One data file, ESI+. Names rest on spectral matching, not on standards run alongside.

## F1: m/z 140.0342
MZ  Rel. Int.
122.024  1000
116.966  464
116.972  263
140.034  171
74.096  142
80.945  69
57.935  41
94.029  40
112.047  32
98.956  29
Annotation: Ion C6H6NO3+, likely [M+H]+ of C6H5NO3; structure open. Estimated probability 0.90. tR 515 s.
Candidates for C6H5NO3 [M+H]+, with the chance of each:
- 0.05 2-hydroxy-2H-pyridine-5-carboxylic acid, O=C(O)C1=C=NC(O)C=C1
- 0.05 5-formyl-1H-pyrrole-2-carboxylic acid, O=Cc1ccc(C(=O)O)[nH]1
- 0.90 other
Peak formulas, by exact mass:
- 94.029 C5H4NO+
- 122.024 C6H4NO2+
- 140.034 C6H6NO3+ (precursor)

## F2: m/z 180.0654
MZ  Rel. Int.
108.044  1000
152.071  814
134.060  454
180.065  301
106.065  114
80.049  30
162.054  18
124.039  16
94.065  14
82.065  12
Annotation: The ion is C9H10NO3+. Estimated probability 1.00. tR 522 s.
Candidates, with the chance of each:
- 0.04 alapyridaine, CC(C(=O)[O-])[n+]1cc(O)ccc1CO as [M+H-H2O]+
- 0.04 2-[2-formyl-5-(hydroxymethyl)pyrrol-1-yl]propanoic acid, CC(C(=O)O)n1c(C=O)ccc1CO as [M+H-H2O]+ (in silico)
- 0.03 CC1C(=O)OCc2ccc(C=O)n21 as [M+H]+
- 0.89 other
Peak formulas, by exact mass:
- 106.065 C7H8N+
- 108.044 C6H6NO+
- 134.060 C8H8NO+
- 152.071 C8H10NO2+
- 180.065 C9H10NO3+ (precursor)

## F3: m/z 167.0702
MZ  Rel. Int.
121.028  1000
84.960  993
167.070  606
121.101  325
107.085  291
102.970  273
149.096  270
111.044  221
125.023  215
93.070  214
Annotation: The ion is C9H11O3+. Estimated probability 1.00. tR 535 s.
Peak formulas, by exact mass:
- 93.070 C7H9+
- 111.044 C6H7O2+
- 121.028 C7H5O2+
- 125.023 C6H5O3+
- 167.070 C9H11O3+ (precursor)

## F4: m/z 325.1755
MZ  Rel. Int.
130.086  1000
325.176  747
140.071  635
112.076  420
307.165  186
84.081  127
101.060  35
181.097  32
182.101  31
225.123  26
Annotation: Tentative composition C16H25N2O5+. Estimated probability 0.63. tR 537 s.
Peak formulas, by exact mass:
- 84.081 C5H10N+
- 112.076 C6H10NO+
- 130.086 C6H12NO2+
- 140.071 C7H10NO2+
- 307.165 C16H23N2O4+
- 325.176 C16H25N2O5+ (precursor)

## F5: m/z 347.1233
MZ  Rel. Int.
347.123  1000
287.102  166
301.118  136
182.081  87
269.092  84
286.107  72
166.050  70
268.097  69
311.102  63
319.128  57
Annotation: Ion C17H19N2O6+, likely [M+H]+ of C17H18N2O6; structure open. Estimated probability 0.81. tR 533 s.
Peak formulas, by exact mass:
- 166.050 C8H8NO3+
- 182.081 C9H12NO3+
- 268.097 C16H14NO3+
- 269.092 C15H13N2O3+
- 286.107 C16H16NO4+
- 287.102 C15H15N2O4+
- 301.118 C16H17N2O4+
- 311.102 C17H15N2O4+
- 319.128 C16H19N2O5+
- 347.123 C17H19N2O6+ (precursor)

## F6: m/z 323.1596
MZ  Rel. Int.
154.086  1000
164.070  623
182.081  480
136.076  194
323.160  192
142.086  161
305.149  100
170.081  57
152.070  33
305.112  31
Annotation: The ion is C16H23N2O5+. Estimated probability 0.95. tR 522 s.
Peak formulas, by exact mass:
- 136.076 C8H10NO+
- 142.086 C7H12NO2+
- 154.086 C8H12NO2+
- 164.070 C9H10NO2+
- 170.081 C8H12NO3+
- 182.081 C9H12NO3+
- 305.149 C16H21N2O4+
- 323.160 C16H23N2O5+ (precursor)

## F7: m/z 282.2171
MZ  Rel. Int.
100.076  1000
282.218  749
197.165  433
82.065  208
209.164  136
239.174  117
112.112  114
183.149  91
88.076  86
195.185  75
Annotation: The ion is C15H28N3O2+. Estimated probability 0.93. tR 521 s.
Peak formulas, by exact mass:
- 82.065 C5H8N+
- 88.076 C4H10NO+
- 100.076 C5H10NO+
- 112.112 C7H14N+
- 183.149 C10H19N2O+
- 195.185 C12H23N2+
- 197.165 C11H21N2O+
- 209.164 C12H21N2O+
- 239.174 C13H23N2O2+
- 282.218 C15H28N3O2+ (precursor)

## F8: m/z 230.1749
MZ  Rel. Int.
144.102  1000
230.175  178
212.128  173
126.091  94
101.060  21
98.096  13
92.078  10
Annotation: The ion is C12H24NO3+. Estimated probability 1.00. tR 517 s.
Peak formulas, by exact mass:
- 126.091 C7H12NO+
- 144.102 C7H14NO2+
- 230.175 C12H24NO3+ (precursor)

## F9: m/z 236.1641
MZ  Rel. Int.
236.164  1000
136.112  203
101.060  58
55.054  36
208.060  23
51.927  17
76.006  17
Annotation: The ion is C14H22NO2+. Estimated probability 1.00. tR 519 s.
Peak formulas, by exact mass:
- 55.054 C4H7+
- 101.060 C5H9O2+
- 136.112 C9H14N+
- 236.164 C14H22NO2+ (precursor)

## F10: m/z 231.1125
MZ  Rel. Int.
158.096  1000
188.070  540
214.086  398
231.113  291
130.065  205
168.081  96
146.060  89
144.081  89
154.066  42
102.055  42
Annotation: Neutral formula C13H14N2O2 ([M+H]+); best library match Tetrahydroharman-3-carboxylic acid, SMILES CC1NC(C(=O)O)Cc2c1[nH]c1ccccc21. Stereochemistry is not determined. Belongs to Harmala alkaloids. tR 547 s.
Peak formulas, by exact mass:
- 102.055 C4H8NO2+
- 130.065 C9H8N+ indolylmethyl (quinolinium)
- 144.081 C10H10N+
- 146.060 C9H8NO+
- 154.066 C11H8N+
- 158.096 C11H12N+
- 168.081 C12H10N+
- 188.070 C11H10NO2+
- 214.086 C13H12NO2+
- 231.113 C13H15N2O2+ (precursor)

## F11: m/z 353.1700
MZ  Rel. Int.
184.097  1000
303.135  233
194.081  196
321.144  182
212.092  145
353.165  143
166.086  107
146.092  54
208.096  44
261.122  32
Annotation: Tentative composition C17H25N2O6+. Estimated probability 0.51. tR 518 s.
Peak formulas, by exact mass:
- 166.086 C9H12NO2+
- 184.097 C9H14NO3+
- 194.081 C10H12NO3+
- 208.096 C11H14NO3+
- 212.092 C10H14NO4+
- 303.135 C16H19N2O4+
- 321.144 C16H21N2O5+

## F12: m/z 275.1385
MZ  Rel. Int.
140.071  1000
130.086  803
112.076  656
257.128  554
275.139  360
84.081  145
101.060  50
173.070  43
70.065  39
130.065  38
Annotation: Ion C15H19N2O3+, likely [M+H]+ of C15H18N2O3; structure open. Estimated probability 0.96. tR 552 s.
Candidates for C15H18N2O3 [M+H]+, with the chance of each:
- 0.10 O=C(O)CCCCNCC(=O)c1c[nH]c2ccccc12 (in silico)
- 0.90 other
Peak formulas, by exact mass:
- 84.081 C5H10N+
- 101.060 C5H9O2+
- 112.076 C6H10NO+
- 130.086 C6H12NO2+
- 140.071 C7H10NO2+
- 173.070 C10H9N2O+
- 257.128 C15H17N2O2+
- 275.139 C15H19N2O3+ (precursor)

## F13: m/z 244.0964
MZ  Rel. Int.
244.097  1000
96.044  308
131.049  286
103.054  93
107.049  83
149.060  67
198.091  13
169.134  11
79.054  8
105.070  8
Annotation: The ion is C14H14NO3+. Likely class: Phenylpropanoic acids. Estimated probability 0.94. tR 542 s.
Candidates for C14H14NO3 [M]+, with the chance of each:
- 0.30 2-(3-hydroxypyridin-1-ium-1-yl)-3-phenylpropanoate, O=C(O)C(Cc1ccccc1)[n+]1cccc(O)c1
- 0.70 other
Peak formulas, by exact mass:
- 96.044 C5H6NO+
- 103.054 C8H7+
- 107.049 C7H7O+
- 131.049 C9H7O+
- 149.060 C9H9O2+
- 198.091 C13H12NO+
- 244.097 C14H14NO3+ (precursor)

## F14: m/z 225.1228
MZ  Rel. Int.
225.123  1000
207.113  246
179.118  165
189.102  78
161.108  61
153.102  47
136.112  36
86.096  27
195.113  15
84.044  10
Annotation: The ion is C11H17N2O3+. Estimated probability 0.99. tR 528 s.
Peak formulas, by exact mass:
- 84.044 C4H6NO+
- 86.096 C5H12N+
- 136.112 C9H14N+
- 153.102 C8H13N2O+
- 161.108 C10H13N2+
- 179.118 C10H15N2O+
- 189.102 C11H13N2O+
- 195.113 C10H15N2O2+
- 207.113 C11H15N2O2+
- 225.123 C11H17N2O3+ (precursor)

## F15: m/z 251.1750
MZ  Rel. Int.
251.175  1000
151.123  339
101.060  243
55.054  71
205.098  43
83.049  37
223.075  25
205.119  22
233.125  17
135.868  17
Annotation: The ion is C14H23N2O2+. Estimated probability 0.99. tR 526 s.
Peak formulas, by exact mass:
- 55.054 C4H7+
- 83.049 C5H7O+
- 101.060 C5H9O2+
- 151.123 C9H15N2+
- 251.175 C14H23N2O2+ (precursor)

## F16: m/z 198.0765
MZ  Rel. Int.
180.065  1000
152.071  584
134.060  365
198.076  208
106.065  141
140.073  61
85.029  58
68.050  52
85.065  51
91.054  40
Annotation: Ion C9H12NO4+, likely [M+H]+ of C9H11NO4; structure open. Estimated probability 0.86. tR 543 s.
Candidates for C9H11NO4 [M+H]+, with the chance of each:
- 0.26 2-pyrrol-1-ylpentanedioic acid, O=C(O)CCC(C(=O)O)n1cccc1
- 0.74 other
Peak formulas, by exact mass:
- 68.050 C4H6N+
- 85.029 C4H5O2+
- 85.065 C5H9O+
- 106.065 C7H8N+
- 134.060 C8H8NO+
- 152.071 C8H10NO2+
- 180.065 C9H10NO3+
- 198.076 C9H12NO4+ (precursor)

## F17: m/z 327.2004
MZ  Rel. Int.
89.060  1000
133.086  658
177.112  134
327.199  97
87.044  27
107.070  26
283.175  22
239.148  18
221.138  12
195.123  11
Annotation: The ion is C14H31O8+. Likely class: Organooxygen compounds. Estimated probability 1.00. tR 520 s.
Peak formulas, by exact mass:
- 89.060 C4H9O2+
- 133.086 C6H13O3+
- 177.112 C8H17O4+
- 327.199 C14H31O8+ (precursor)

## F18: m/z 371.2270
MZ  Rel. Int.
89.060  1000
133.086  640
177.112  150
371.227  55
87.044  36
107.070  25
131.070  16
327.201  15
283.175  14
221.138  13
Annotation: The ion is C16H35O9+. Likely class: Organooxygen compounds. Estimated probability 0.99. tR 537 s.
Peak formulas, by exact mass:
- 89.060 C4H9O2+
- 133.086 C6H13O3+
- 177.112 C8H17O4+
- 371.227 C16H35O9+ (precursor)

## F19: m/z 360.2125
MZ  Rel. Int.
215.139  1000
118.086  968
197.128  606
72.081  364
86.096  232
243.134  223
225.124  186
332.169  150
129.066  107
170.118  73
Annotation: Ion C16H30N3O6+, likely [M+H]+ of C16H29N3O6; structure open. Estimated probability 0.96. tR 515 s.
Candidates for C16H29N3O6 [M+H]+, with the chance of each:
- 0.20 Glu-Leu-Val, CC(C)CC(NC(=O)C(N)CCC(=O)O)C(=O)NC(C(=O)O)C(C)C
- 0.07 Glu-Ile-Val, CCC(C)C(NC(=O)C(N)CCC(=O)O)C(=O)NC(C(=O)O)C(C)C
- 0.73 other
Peak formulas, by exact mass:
- 72.081 C4H10N+
- 86.096 C5H12N+
- 118.086 C5H12NO2+
- 129.066 C5H9N2O2+
- 170.118 C9H16NO2+
- 197.128 C10H17N2O2+
- 215.139 C10H19N2O3+
- 225.124 C11H17N2O3+
- 243.134 C11H19N2O4+

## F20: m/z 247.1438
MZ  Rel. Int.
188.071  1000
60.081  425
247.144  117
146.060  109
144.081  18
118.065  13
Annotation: The ion is C14H19N2O2+. Likely class: Carboxylic acids and derivatives. Estimated probability 1.00. tR 516 s.
Peak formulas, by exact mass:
- 60.081 C3H10N+
- 146.060 C9H8NO+
- 188.071 C11H10NO2+
- 247.144 C14H19N2O2+ (precursor)

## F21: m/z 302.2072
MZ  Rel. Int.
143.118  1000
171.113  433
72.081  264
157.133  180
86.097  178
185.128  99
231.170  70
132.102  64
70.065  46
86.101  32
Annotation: Ion C14H28N3O4+, likely [M+H]+ of C14H27N3O4; structure open. Estimated probability 0.99. tR 535 s.
Candidates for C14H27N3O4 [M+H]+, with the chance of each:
- 0.18 Ala-Val-Ile, CCC(C)C(NC(=O)C(NC(=O)C(C)N)C(C)C)C(=O)O
- 0.12 Ala-Val-Leu, CC(C)CC(NC(=O)C(NC(=O)C(C)N)C(C)C)C(=O)O
- 0.70 other
Peak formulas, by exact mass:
- 70.065 C4H8N+
- 72.081 C4H10N+
- 86.097 C5H12N+
- 132.102 C6H14NO2+
- 143.118 C7H15N2O+
- 157.133 C8H17N2O+
- 171.113 C8H15N2O2+
- 185.128 C9H17N2O2+
- 231.170 C11H23N2O3+

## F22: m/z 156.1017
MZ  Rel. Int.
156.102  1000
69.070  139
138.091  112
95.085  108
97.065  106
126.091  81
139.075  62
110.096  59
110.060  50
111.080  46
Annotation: The ion is C8H14NO2+. Estimated probability 0.99. tR 522 s.
Peak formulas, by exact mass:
- 69.070 C5H9+
- 95.085 C7H11+
- 97.065 C6H9O+
- 110.060 C6H8NO+
- 110.096 C7H12N+
- 111.080 C7H11O+
- 126.091 C7H12NO+
- 138.091 C8H12NO+
- 139.075 C8H11O2+
- 156.102 C8H14NO2+ (precursor)

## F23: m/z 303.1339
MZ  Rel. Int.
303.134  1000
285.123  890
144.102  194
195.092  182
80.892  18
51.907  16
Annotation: Ion C16H19N2O4+, likely [M+H]+ of C16H18N2O4; structure open. Estimated probability 0.80. tR 523 s.
Peak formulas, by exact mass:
- 144.102 C7H14NO2+
- 195.092 C13H11N2+
- 285.123 C16H17N2O3+
- 303.134 C16H19N2O4+ (precursor)

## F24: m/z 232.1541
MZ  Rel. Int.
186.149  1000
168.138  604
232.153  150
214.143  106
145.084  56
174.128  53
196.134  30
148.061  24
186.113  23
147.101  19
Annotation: The ion is C11H22NO4+. Likely class: Carboxylic acids and derivatives. Estimated probability 1.00. tR 534 s.
Peak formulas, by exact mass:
- 168.138 C10H18NO+
- 186.149 C10H20NO2+
- 214.143 C11H20NO3+
- 232.153 C11H22NO4+ (precursor)

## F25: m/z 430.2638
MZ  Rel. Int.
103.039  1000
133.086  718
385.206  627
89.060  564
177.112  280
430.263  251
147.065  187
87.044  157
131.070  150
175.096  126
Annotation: Ion C18H40NO10+, likely [M+NH4]+ of C18H36O10; structure open. Estimated probability 0.94. tR 544 s.
Candidates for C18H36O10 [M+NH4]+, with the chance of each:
- 0.35 CCOC(=O)COCCOCCOCCOCCOCCOCCOCCO
- 0.13 COC(=O)CCOCCOCCOCCOCCOCCOCCOCCO
- 0.52 other
Peak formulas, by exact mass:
- 87.044 C4H7O2+
- 89.060 C4H9O2+
- 103.039 C4H7O3+
- 131.070 C6H11O3+
- 133.086 C6H13O3+
- 147.065 C6H11O4+
- 175.096 C8H15O4+
- 177.112 C8H17O4+
- 385.206 C16H33O10+
- 430.263 C18H40NO10+ (precursor)

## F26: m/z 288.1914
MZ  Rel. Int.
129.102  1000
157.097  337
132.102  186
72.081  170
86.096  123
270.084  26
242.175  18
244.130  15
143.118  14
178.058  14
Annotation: Ion C13H26N3O4+, likely [M+H]+ of C13H25N3O4; structure open. Likely class: Carboxylic acids and derivatives. Estimated probability 0.99. tR 533 s.
Candidates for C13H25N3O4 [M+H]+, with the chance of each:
- 0.32 Gly-Val-Leu, CC(C)CC(NC(=O)C(NC(=O)CN)C(C)C)C(=O)O
- 0.07 Gly-Val-Ile, CCC(C)C(NC(=O)C(NC(=O)CN)C(C)C)C(=O)O
- 0.61 other
Peak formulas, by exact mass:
- 72.081 C4H10N+
- 86.096 C5H12N+
- 129.102 C6H13N2O+
- 132.102 C6H14NO2+
- 157.097 C7H13N2O2+

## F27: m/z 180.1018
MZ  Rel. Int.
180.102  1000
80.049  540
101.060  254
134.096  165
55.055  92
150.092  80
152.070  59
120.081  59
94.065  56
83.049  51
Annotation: The ion is C10H14NO2+. Possibly formed in the source. Estimated probability 0.99. tR 532 s.
Peak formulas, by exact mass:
- 55.055 C4H7+
- 80.049 C5H6N+
- 83.049 C5H7O+
- 94.065 C6H8N+
- 101.060 C5H9O2+
- 120.081 C8H10N+
- 134.096 C9H12N+
- 150.092 C9H12NO+
- 152.070 C8H10NO2+
- 180.102 C10H14NO2+ (precursor)

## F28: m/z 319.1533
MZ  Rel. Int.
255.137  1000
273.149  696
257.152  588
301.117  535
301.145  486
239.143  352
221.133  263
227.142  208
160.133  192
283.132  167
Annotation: The ion is C18H23O5+. Estimated probability 0.99. tR 532 s.
Peak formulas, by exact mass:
- 221.133 C17H17+
- 227.142 C16H19O+
- 239.143 C17H19O+
- 255.137 C17H19O2+
- 273.149 C17H21O3+
- 283.132 C18H19O3+

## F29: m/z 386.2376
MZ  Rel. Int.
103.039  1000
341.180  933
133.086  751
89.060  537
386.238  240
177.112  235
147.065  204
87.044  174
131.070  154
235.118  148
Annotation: Ion C16H36NO9+, likely [M+NH4]+ of C16H32O9; structure open. Estimated probability 0.97. tR 527 s.
Candidates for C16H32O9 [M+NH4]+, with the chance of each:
- 0.14 CCOC(=O)COCCOCCOCCOCCOCCOCCO
- 0.86 other
Peak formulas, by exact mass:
- 87.044 C4H7O2+
- 89.060 C4H9O2+
- 103.039 C4H7O3+
- 131.070 C6H11O3+
- 133.086 C6H13O3+
- 147.065 C6H11O4+
- 177.112 C8H17O4+
- 341.180 C14H29O9+
- 386.238 C16H36NO9+ (precursor)

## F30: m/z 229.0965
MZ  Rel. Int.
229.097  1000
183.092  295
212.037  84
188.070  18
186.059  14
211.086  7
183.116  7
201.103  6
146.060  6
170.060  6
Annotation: Ion C13H13N2O2+, likely [M+H]+ of C13H12N2O2; structure open. Estimated probability 0.71. tR 540 s.
Candidates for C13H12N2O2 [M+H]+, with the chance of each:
- 0.40 CC1=NC(C(=O)O)Cc2c1[nH]c1ccccc21
- 0.07 CC1=NCC(C(=O)O)c2c1[nH]c1ccccc21
- 0.04 2-[1-(2-cyanoethyl)indol-3-yl]acetic acid, N#CCCn1cc(CC(=O)O)c2ccccc21
- 0.49 other
Peak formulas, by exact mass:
- 183.092 C12H11N2+
- 188.070 C11H10NO2+
- 229.097 C13H13N2O2+ (precursor)

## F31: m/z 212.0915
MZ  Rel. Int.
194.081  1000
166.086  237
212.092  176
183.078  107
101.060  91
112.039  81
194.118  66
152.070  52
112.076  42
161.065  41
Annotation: Ion C10H14NO4+, likely [M+H]+ of C10H13NO4; structure open. Estimated probability 0.92. tR 547 s.
Peak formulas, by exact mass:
- 101.060 C5H9O2+
- 112.039 C5H6NO2+
- 112.076 C6H10NO+
- 152.070 C8H10NO2+
- 166.086 C9H12NO2+
- 194.081 C10H12NO3+
- 212.092 C10H14NO4+ (precursor)

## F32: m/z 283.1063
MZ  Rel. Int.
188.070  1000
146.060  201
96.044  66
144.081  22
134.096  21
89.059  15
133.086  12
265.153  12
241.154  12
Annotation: The ion is C16H15N2O3+. Estimated probability 0.94. tR 550 s.
Candidates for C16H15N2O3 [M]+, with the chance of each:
- 0.23 O=C(O)C(Cc1c[nH]c2ccccc12)[n+]1cccc(O)c1 (in silico)
- 0.77 other
Peak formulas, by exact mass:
- 96.044 C5H6NO+
- 146.060 C9H8NO+
- 188.070 C11H10NO2+

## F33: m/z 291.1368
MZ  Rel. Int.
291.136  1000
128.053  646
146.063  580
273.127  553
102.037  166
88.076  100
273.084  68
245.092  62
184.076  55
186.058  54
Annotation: Tentative composition C12H23N2O4S+. This ion alone may not settle the call. Estimated probability 0.53. tR 534 s.
Peak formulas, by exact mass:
- 88.076 C4H10NO+
- 102.037 C4H8NS+
- 128.053 C6H10NS+
- 146.063 C6H12NOS+
- 186.058 C8H12NO2S+
- 273.127 C12H21N2O3S+
- 291.136 C12H23N2O4S+ (precursor)

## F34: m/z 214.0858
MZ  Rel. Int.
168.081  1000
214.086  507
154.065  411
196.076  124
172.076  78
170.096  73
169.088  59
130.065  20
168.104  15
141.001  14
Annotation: Ion C13H12NO2+, likely [M+H]+ of C13H11NO2; structure open. Estimated probability 0.72. tR 541 s.
Peak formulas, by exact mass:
- 154.065 C11H8N+
- 168.081 C12H10N+
- 170.096 C12H12N+
- 172.076 C11H10NO+
- 196.076 C13H10NO+
- 214.086 C13H12NO2+ (precursor)

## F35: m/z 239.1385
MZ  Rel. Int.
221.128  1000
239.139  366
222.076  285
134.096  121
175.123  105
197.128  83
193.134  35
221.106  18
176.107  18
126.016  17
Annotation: The ion is C12H19N2O3+. Estimated probability 0.99. tR 545 s.
Peak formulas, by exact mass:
- 134.096 C9H12N+
- 175.123 C11H15N2+
- 197.128 C10H17N2O2+
- 221.128 C12H17N2O2+
- 239.139 C12H19N2O3+ (precursor)

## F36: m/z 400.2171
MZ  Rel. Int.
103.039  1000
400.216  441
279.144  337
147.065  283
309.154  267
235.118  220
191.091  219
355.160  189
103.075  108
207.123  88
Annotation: Ion C16H34NO10+, likely [M+NH4]+ of C16H30O10; structure open. Likely class: Carboxylic acids and derivatives. Estimated probability 0.91. tR 533 s.
Candidates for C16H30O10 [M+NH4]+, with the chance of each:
- 0.14 COC(=O)CCOCCOCCOCCOCCOCCOCC(=O)O
- 0.11 CCOC(=O)COCCOCCOCCOCCOCCOCC(=O)O (in silico)
- 0.75 other
Peak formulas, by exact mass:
- 103.039 C4H7O3+
- 103.075 C5H11O2+
- 147.065 C6H11O4+
- 191.091 C8H15O5+
- 207.123 C9H19O5+
- 235.118 C10H19O6+
- 279.144 C12H23O7+
- 309.154 C13H25O8+
- 355.160 C14H27O10+
- 400.216 C16H34NO10+ (precursor)

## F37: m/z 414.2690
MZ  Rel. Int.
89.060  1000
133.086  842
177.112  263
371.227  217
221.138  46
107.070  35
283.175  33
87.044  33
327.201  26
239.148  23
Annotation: The ion is C18H40NO9+. Likely class: Organooxygen compounds. Estimated probability 0.99. tR 539 s.
Candidates, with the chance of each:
- 0.45 C=COCCOCCOCCOCCOCCOCCOCCOCCO as [M+NH4]+
- 0.21 NCCOCCOCCOCCOCCOCCOCCOCCOCCO as [M+H]+
- 0.04 CCCC(=O)OCCOCCOCCOCCOCCOCCOCCO as [M+NH4]+
- 0.30 other
Peak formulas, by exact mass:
- 89.060 C4H9O2+
- 133.086 C6H13O3+
- 177.112 C8H17O4+
- 221.138 C10H21O5+
- 371.227 C16H35O9+

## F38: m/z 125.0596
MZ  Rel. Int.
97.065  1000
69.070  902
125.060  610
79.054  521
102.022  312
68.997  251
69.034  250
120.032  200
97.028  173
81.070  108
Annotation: The ion is C7H9O2+. Estimated probability 1.00. tR 541 s.
Peak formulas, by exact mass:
- 68.997 C3HO2+
- 69.034 C4H5O+
- 69.070 C5H9+
- 79.054 C6H7+
- 81.070 C6H9+
- 97.028 C5H5O2+
- 97.065 C6H9O+
- 125.060 C7H9O2+ (precursor)

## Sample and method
Organism: Homo sapiens
Extract: lyophilized
Treatment: vegan diet
Method: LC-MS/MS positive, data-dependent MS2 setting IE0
Material: stool
Project: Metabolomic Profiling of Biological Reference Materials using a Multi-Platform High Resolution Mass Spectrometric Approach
